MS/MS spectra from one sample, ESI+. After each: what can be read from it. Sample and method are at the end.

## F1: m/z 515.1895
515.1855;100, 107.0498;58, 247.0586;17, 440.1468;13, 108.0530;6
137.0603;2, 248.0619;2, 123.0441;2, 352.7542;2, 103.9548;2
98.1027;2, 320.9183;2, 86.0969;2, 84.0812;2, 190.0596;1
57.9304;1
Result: No annotation. Retention 12.6 min.

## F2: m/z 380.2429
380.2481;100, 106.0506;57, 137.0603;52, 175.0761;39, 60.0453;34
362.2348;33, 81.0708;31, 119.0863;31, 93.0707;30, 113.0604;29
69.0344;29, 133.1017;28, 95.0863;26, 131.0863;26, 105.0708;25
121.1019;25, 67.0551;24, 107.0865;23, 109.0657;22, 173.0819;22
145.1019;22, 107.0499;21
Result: Unknown. Retention 12.6 min.

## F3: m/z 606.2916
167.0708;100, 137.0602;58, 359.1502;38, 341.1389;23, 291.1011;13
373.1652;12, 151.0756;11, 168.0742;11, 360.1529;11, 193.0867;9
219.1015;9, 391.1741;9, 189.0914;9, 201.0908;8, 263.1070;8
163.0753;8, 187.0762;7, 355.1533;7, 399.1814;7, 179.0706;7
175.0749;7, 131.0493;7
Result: Likely formula C31H40O11 ([M+NH4]+, ion C31H44NO11+). Confidence 0.99. Retention 12.7 min.
Peak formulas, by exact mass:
- m/z 131.0493 C9H7O+
- m/z 137.0602 C8H9O2+
- m/z 151.0756 C9H11O2+
- m/z 163.0753 C10H11O2+
- m/z 167.0708 C9H11O3+
- m/z 179.0706 C10H11O3+
- m/z 187.0762 C12H11O2+
- m/z 189.0914 C12H13O2+
- m/z 193.0867 C11H13O3+
- m/z 359.1502 C20H23O6+
- m/z 399.1814 C23H27O6+

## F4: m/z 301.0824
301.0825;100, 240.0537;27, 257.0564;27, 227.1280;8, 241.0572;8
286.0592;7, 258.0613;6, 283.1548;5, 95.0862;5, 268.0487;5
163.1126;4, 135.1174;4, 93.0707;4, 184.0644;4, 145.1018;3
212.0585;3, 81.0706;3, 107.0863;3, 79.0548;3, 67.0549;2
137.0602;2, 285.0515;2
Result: Likely formula C15H12N2O5 ([M+H]+, ion C15H13N2O5+). Confidence 0.94. Retention 12.7 min.
Peak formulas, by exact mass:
- m/z 67.0549 C5H7+
- m/z 79.0548 C6H7+
- m/z 93.0707 C7H9+
- m/z 137.0602 C8H9O2+
- m/z 184.0644 C11H8N2O+•
- m/z 212.0585 C12H8N2O2+•
- m/z 240.0537 C13H8N2O3+•
- m/z 257.0564 C13H9N2O4+ (C2H4O lost)
- m/z 268.0487 C14H8N2O4+•
- m/z 285.0515 C14H9N2O5+ (CH4 lost)
- m/z 286.0592 C14H10N2O5+•
- m/z 301.0825 C15H13N2O5+ precursor
Structure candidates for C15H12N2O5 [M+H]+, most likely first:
- COc1cc2nc3ccc(C(=O)O)cn3c(=O)c2cc1OC 0.10
- none of these 0.90

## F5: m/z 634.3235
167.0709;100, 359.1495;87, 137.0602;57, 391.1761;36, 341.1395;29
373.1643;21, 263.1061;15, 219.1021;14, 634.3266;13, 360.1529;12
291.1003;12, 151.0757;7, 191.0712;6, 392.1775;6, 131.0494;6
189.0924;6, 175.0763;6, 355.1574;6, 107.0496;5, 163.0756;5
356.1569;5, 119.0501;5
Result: Unassigned. Retention 12.7 min.

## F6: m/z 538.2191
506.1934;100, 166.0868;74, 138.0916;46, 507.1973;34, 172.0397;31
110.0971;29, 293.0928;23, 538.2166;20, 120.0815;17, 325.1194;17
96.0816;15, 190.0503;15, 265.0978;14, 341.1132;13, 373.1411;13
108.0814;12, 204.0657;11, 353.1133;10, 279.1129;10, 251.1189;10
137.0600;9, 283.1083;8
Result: Likely formula C28H31N3O8 ([M+H]+, ion C28H32N3O8+). Confidence 0.92. Retention 12.7 min.
Peak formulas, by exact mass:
- m/z 96.0816 C6H10N+
- m/z 108.0814 C7H10N+
- m/z 110.0971 C7H12N+
- m/z 120.0815 C8H10N+
- m/z 137.0600 C8H9O2+
- m/z 138.0916 C8H12NO+
- m/z 166.0868 C9H12NO2+
- m/z 172.0397 C10H6NO2+
- m/z 190.0503 C10H8NO3+
- m/z 204.0657 C11H10NO3+
- m/z 251.1189 C16H15N2O+
- m/z 265.0978 C16H13N2O2+
- m/z 283.1083 C16H15N2O3+
- m/z 293.0928 C17H13N2O3+
- m/z 325.1194 C18H17N2O4+
- m/z 341.1132 C15H19NO8+•
- m/z 353.1133 C16H19NO8+•
- m/z 373.1411 C19H21N2O6+
- m/z 506.1934 C27H28N3O7+ (CH4O lost)
- m/z 538.2166 C28H32N3O8+ precursor

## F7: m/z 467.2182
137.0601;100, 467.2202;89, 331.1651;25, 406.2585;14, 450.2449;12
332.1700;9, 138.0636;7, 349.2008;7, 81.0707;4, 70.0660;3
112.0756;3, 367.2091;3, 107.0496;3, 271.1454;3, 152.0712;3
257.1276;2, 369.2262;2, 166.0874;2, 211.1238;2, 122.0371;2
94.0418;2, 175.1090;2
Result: Unknown. Retention 12.8 min.

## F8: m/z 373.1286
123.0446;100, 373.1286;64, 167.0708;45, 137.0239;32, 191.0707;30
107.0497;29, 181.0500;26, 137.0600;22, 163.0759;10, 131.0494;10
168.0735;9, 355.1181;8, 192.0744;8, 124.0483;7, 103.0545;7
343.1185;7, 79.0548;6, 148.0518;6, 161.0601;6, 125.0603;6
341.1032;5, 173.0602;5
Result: Tentative composition C20H21O7+. Confidence 0.77. Retention 12.8 min.
Peak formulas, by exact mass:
- m/z 79.0548 C6H7+
- m/z 103.0545 C8H7+
- m/z 107.0497 C7H7O+
- m/z 123.0446 C7H7O2+
- m/z 125.0603 C7H9O2+
- m/z 131.0494 C9H7O+
- m/z 137.0239 C7H5O3+
- m/z 137.0600 C8H9O2+
- m/z 161.0601 C10H9O2+
- m/z 163.0759 C10H11O2+
- m/z 167.0708 C9H11O3+
- m/z 173.0602 C11H9O2+
- m/z 181.0500 C9H9O4+
- m/z 191.0707 C11H11O3+
- m/z 341.1032 C19H17O6+ (CH4O lost)
- m/z 343.1185 C19H19O6+ (CH2O lost)
- m/z 373.1286 C20H21O7+ precursor

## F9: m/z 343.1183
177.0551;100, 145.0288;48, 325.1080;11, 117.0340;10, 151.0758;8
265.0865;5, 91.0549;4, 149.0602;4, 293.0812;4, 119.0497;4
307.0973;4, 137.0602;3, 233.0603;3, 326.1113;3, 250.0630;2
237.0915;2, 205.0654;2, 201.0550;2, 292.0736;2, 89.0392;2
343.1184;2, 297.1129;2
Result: Likely formula C19H18O6 ([M+H]+, ion C19H19O6+). Confidence 0.90. Retention 12.9 min.
Peak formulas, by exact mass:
- m/z 91.0549 C7H7+
- m/z 117.0340 C8H5O+
- m/z 119.0497 C8H7O+
- m/z 145.0288 C9H5O2+
- m/z 149.0602 C9H9O2+
- m/z 151.0758 C9H11O2+
- m/z 177.0551 C10H9O3+
- m/z 265.0865 C17H13O3+ (C2H6O3 lost)
- m/z 307.0973 C19H15O4+ (2 H2O lost)
- m/z 325.1080 C19H17O5+ (H2O lost)
- m/z 343.1184 C19H19O6+ precursor

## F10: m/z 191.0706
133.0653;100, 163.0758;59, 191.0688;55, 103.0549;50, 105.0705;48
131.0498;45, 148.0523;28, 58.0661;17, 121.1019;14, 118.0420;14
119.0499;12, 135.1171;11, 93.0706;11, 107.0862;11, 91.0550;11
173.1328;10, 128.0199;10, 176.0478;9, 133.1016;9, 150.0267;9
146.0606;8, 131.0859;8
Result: No annotation. Retention 12.9 min.

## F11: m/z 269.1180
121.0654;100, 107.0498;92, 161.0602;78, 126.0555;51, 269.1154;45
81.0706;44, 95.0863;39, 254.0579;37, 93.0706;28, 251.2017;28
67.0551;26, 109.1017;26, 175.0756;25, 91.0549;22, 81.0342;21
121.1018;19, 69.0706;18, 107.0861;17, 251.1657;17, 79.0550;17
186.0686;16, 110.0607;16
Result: Likely formula C17H16O3 ([M+H]+, ion C17H17O3+). Confidence 0.96. Retention 12.9 min.
Peak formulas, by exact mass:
- m/z 67.0551 C5H7+
- m/z 69.0706 C5H9+
- m/z 79.0550 C6H7+
- m/z 81.0342 C5H5O+
- m/z 81.0706 C6H9+
- m/z 91.0549 C7H7+
- m/z 93.0706 C7H9+
- m/z 95.0863 C7H11+
- m/z 107.0498 C7H7O+
- m/z 107.0861 C8H11+
- m/z 121.0654 C8H9O+
- m/z 121.1018 C9H13+
- m/z 161.0602 C10H9O2+
- m/z 175.0756 C11H11O2+ (C6H6O lost)
- m/z 186.0686 C12H10O2+•

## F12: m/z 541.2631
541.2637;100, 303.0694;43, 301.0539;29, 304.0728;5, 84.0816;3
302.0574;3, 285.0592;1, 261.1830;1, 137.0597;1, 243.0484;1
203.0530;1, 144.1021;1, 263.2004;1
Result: Likely formula C25H42O11 ([M+Na]+, ion C25H42NaO11+). Confidence 0.97. Retention 12.9 min.
Peak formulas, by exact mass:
- m/z 301.0539 C10H14NaO9+
- m/z 303.0694 C10H16NaO9+
- m/z 541.2637 C25H42NaO11+ precursor

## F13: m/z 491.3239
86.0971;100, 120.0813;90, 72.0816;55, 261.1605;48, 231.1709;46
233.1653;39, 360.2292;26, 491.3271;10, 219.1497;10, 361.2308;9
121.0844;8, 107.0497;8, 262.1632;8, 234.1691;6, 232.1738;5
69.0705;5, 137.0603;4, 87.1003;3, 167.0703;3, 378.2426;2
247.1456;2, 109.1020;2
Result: Likely formula C26H42N4O5 ([M+H]+, ion C26H43N4O5+). Likely class: Polypeptides. Confidence 0.93. Retention 13.0 min.
Peak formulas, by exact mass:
- m/z 69.0705 C5H9+
- m/z 72.0816 C4H10N+
- m/z 86.0971 C5H12N+
- m/z 107.0497 C7H7O+
- m/z 120.0813 C8H10N+
- m/z 137.0603 C8H9O2+
- m/z 219.1497 C13H19N2O+
- m/z 231.1709 C11H23N2O3+
- m/z 233.1653 C14H21N2O+
- m/z 261.1605 C15H21N2O2+
- m/z 360.2292 C20H30N3O3+
- m/z 491.3271 C26H43N4O5+ precursor

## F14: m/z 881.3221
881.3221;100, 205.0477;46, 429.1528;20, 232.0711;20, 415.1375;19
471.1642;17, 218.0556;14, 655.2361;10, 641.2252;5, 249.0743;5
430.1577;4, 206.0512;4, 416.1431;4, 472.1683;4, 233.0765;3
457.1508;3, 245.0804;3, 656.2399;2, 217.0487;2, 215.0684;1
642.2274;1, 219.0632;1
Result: Not annotated. Retention 13.0 min.

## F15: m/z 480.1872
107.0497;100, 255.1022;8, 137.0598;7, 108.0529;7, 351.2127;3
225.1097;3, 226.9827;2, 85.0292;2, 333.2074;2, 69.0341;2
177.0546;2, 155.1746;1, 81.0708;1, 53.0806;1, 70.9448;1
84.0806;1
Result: No annotation. Retention 13.0 min.

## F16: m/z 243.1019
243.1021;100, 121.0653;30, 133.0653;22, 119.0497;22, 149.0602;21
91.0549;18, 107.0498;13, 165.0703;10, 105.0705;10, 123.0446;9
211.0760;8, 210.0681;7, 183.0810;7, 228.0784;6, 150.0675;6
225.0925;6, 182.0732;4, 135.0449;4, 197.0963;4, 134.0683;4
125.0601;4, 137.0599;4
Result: Ion formula C15H15O3+; adduct and structure open. Likely class: Stilbenes. Confidence 1.00. Retention 13.0 min.
Peak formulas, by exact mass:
- m/z 91.0549 C7H7+
- m/z 105.0705 C8H9+
- m/z 107.0498 C7H7O+
- m/z 119.0497 C8H7O+
- m/z 121.0653 C8H9O+
- m/z 123.0446 C7H7O2+
- m/z 125.0601 C7H9O2+
- m/z 133.0653 C9H9O+
- m/z 135.0449 C8H7O2+
- m/z 137.0599 C8H9O2+
- m/z 149.0602 C9H9O2+ (C6H6O lost)
- m/z 150.0675 C9H10O2+•
- m/z 165.0703 C13H9+ (C2H6O3 lost)
- m/z 182.0732 C13H10O+•
- m/z 183.0810 C13H11O+ (C2H4O2 lost)
- m/z 197.0963 C14H13O+ (CH2O2 lost)
- m/z 210.0681 C14H10O2+•
- m/z 211.0760 C14H11O2+ (CH4O lost)
- m/z 225.0925 C15H13O2+ (H2O lost)
- m/z 228.0784 C14H12O3+•
- m/z 243.1021 C15H15O3+ precursor

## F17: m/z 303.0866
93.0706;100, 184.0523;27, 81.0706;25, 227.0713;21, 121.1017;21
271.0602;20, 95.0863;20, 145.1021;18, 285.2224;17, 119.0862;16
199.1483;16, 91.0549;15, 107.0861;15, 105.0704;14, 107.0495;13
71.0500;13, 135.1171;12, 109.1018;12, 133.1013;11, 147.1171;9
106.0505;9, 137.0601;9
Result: Likely formula C16H14O6 ([M+H]+, ion C16H15O6+). Confidence 0.97. Retention 13.0 min.
Peak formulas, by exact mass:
- m/z 71.0500 C4H7O+
- m/z 81.0706 C6H9+
- m/z 91.0549 C7H7+
- m/z 93.0706 C7H9+
- m/z 105.0704 C8H9+
- m/z 107.0495 C7H7O+
- m/z 107.0861 C8H11+
- m/z 119.0862 C9H11+
- m/z 137.0601 C8H9O2+
- m/z 184.0523 C12H8O2+•
- m/z 227.0713 C14H11O3+ (C2H4O3 lost)

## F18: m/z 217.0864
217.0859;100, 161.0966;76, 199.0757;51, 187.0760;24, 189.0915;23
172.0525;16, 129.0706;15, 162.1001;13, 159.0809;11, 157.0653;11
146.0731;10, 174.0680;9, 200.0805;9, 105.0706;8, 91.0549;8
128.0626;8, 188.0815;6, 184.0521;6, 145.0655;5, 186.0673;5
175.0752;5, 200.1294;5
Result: Ion formula C13H13O3+; adduct and structure open. Confidence 1.00. Retention 13.1 min.
Peak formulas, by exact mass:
- m/z 91.0549 C7H7+
- m/z 105.0706 C8H9+
- m/z 128.0626 C10H8+•
- m/z 129.0706 C10H9+ (C3H4O3 lost)
- m/z 145.0655 C10H9O+ (C3H4O2 lost)
- m/z 146.0731 C10H10O+•
- m/z 157.0653 C11H9O+ (C2H4O2 lost)
- m/z 159.0809 C11H11O+ (C2H2O2 lost)
- m/z 161.0966 C11H13O+ (C2O2 lost)
- m/z 172.0525 C11H8O2+•
- m/z 174.0680 C11H10O2+•
- m/z 187.0760 C12H11O2+ (CH2O lost)
- m/z 189.0915 C12H13O2+ (CO lost)
- m/z 199.0757 C13H11O2+ (H2O lost)
- m/z 217.0859 C13H13O3+ precursor

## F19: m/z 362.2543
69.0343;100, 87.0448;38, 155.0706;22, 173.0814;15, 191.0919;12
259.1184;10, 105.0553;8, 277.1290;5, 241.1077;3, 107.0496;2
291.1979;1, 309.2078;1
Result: Ion formula C18H36NO6+; adduct and structure open. Confidence 0.94. Retention 13.1 min.
Peak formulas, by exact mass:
- m/z 69.0343 C4H5O+
- m/z 87.0448 C4H7O2+
- m/z 105.0553 C4H9O3+
- m/z 155.0706 C8H11O3+
- m/z 173.0814 C8H13O4+
- m/z 191.0919 C8H15O5+

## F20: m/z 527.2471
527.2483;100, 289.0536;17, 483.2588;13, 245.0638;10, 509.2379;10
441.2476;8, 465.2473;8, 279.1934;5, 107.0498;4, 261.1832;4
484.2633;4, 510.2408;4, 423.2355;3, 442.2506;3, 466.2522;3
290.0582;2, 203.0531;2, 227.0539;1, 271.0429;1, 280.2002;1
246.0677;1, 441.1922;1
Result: Ion formula C24H40NaO11+; adduct and structure open. Confidence 0.93. Retention 13.1 min.
Peak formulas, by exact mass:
- m/z 107.0498 C7H7O+
- m/z 203.0531 C6H12NaO6+
- m/z 227.0539 C8H12NaO6+
- m/z 245.0638 C8H14NaO7+
- m/z 261.1832 C15H26NaO2+
- m/z 271.0429 C9H12NaO8+
- m/z 289.0536 C9H14NaO9+
- m/z 441.2476 C21H38NaO8+ (C3H2O3 lost)
- m/z 465.2473 C23H38NaO8+ (CH2O3 lost)
- m/z 483.2588 C23H40NaO9+ (CO2 lost)
- m/z 509.2379 C24H38NaO10+ (H2O lost)
- m/z 527.2483 C24H40NaO11+ precursor

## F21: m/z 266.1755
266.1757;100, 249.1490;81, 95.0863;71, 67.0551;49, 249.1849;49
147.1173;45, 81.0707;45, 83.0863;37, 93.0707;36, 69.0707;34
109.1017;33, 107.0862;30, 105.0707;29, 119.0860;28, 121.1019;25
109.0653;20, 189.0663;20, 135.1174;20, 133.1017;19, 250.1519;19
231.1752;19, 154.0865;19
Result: Ion formula C15H24NO3+; adduct and structure open. Confidence 1.00. Retention 13.2 min.
Peak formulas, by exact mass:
- m/z 67.0551 C5H7+
- m/z 69.0707 C5H9+
- m/z 81.0707 C6H9+
- m/z 83.0863 C6H11+
- m/z 93.0707 C7H9+
- m/z 95.0863 C7H11+
- m/z 105.0707 C8H9+
- m/z 107.0862 C8H11+
- m/z 109.0653 C7H9O+
- m/z 109.1017 C8H13+
- m/z 119.0860 C9H11+
- m/z 121.1019 C9H13+
- m/z 133.1017 C10H13+
- m/z 135.1174 C10H15+
- m/z 147.1173 C11H15+
- m/z 154.0865 C8H12NO2+
- m/z 249.1490 C15H21O3+ (NH3 lost)
- m/z 266.1757 C15H24NO3+ precursor

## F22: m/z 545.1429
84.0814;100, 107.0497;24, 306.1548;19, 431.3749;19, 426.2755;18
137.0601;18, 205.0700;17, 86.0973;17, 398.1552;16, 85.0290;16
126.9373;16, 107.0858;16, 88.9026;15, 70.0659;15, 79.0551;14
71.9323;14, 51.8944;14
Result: Precursor ion composition C23H21F3N8O3P+; no structure assigned. Retention 13.2 min.
Peak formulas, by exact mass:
- m/z 70.0659 C4H8N+
- m/z 84.0814 C5H10N+
- m/z 86.0973 C5H12N+
- m/z 107.0858 C8H11+
- m/z 205.0700 C7H8F3N4+

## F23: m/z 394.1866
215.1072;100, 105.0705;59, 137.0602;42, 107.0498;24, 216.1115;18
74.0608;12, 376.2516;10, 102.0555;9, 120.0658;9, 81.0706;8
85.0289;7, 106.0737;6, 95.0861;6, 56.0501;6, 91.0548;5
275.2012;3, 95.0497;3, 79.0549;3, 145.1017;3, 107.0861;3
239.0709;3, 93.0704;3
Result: Likely formula C20H24O7 ([M+NH4]+, ion C20H28NO7+). Likely class: Stilbenes. Confidence 1.00. Retention 13.2 min.
Peak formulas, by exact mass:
- m/z 81.0706 C6H9+
- m/z 85.0289 C4H5O2+
- m/z 91.0548 C7H7+
- m/z 95.0861 C7H11+
- m/z 105.0705 C8H9+
- m/z 107.0498 C7H7O+
- m/z 137.0602 C8H9O2+
- m/z 215.1072 C14H15O2+
Structure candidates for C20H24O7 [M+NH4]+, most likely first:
- OCC1OC(Oc2cc(O)cc(CCc3ccccc3)c2)C(O)C(O)C1O (in silico) 0.14
- OCC1OC(Oc2ccc(CCc3ccccc3)c(O)c2)C(O)C(O)C1O 0.03
- none of these 0.83

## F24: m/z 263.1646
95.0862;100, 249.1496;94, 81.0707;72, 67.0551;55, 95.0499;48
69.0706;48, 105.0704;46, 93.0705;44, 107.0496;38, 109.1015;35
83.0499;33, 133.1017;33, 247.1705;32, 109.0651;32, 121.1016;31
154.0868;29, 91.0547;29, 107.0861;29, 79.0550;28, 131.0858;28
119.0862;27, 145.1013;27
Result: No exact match. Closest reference: FA 18:3;O2 ([M+H-H2O]+ 293.2111), shifted by -30.0470 (-C2H6). 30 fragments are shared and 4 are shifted. That gives C16H23O3+. The scaffold is a hypothesis. Retention 13.3 min.
Peak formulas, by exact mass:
- m/z 67.0551 C5H7+
- m/z 69.0706 C5H9+
- m/z 79.0550 C6H7+
- m/z 81.0707 C6H9+
- m/z 83.0499 C5H7O+
- m/z 91.0547 C7H7+
- m/z 93.0705 C7H9+
- m/z 95.0499 C6H7O+
- m/z 95.0862 C7H11+
- m/z 105.0704 C8H9+
- m/z 107.0496 C7H7O+
- m/z 107.0861 C8H11+
- m/z 109.0651 C7H9O+
- m/z 109.1015 C8H13+
- m/z 119.0862 C9H11+
- m/z 121.1016 C9H13+
- m/z 131.0858 C10H11+
- m/z 133.1017 C10H13+
- m/z 145.1013 C11H13+

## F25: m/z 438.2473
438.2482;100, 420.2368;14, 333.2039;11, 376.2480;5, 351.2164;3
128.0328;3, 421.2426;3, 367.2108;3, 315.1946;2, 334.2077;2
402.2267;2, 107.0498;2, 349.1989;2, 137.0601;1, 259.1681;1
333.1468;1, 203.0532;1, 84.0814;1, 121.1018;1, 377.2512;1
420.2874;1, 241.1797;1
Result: Likely formula C21H37NO7 ([M+Na]+, ion C21H37NNaO7+). Confidence 0.99. Retention 13.3 min.
Peak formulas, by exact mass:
- m/z 84.0814 C5H10N+
- m/z 107.0498 C7H7O+
- m/z 121.1018 C9H13+
- m/z 128.0328 C3H7NNaO3+
- m/z 137.0601 C8H9O2+
- m/z 203.0532 C6H12NaO6+
- m/z 259.1681 C15H24NaO2+
- m/z 315.1946 C18H28NaO3+
- m/z 351.2164 C18H32NaO5+ (C3H5NO2 lost)
- m/z 367.2108 C18H32NaO6+ (C3H5NO lost)
- m/z 376.2480 C20H35NNaO4+ (CH2O3 lost)
- m/z 420.2368 C21H35NNaO6+ (H2O lost)
- m/z 438.2482 C21H37NNaO7+ precursor

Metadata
Source: Cyrtopodium glutiniferum
Instrument: Q Exactive Plus
Study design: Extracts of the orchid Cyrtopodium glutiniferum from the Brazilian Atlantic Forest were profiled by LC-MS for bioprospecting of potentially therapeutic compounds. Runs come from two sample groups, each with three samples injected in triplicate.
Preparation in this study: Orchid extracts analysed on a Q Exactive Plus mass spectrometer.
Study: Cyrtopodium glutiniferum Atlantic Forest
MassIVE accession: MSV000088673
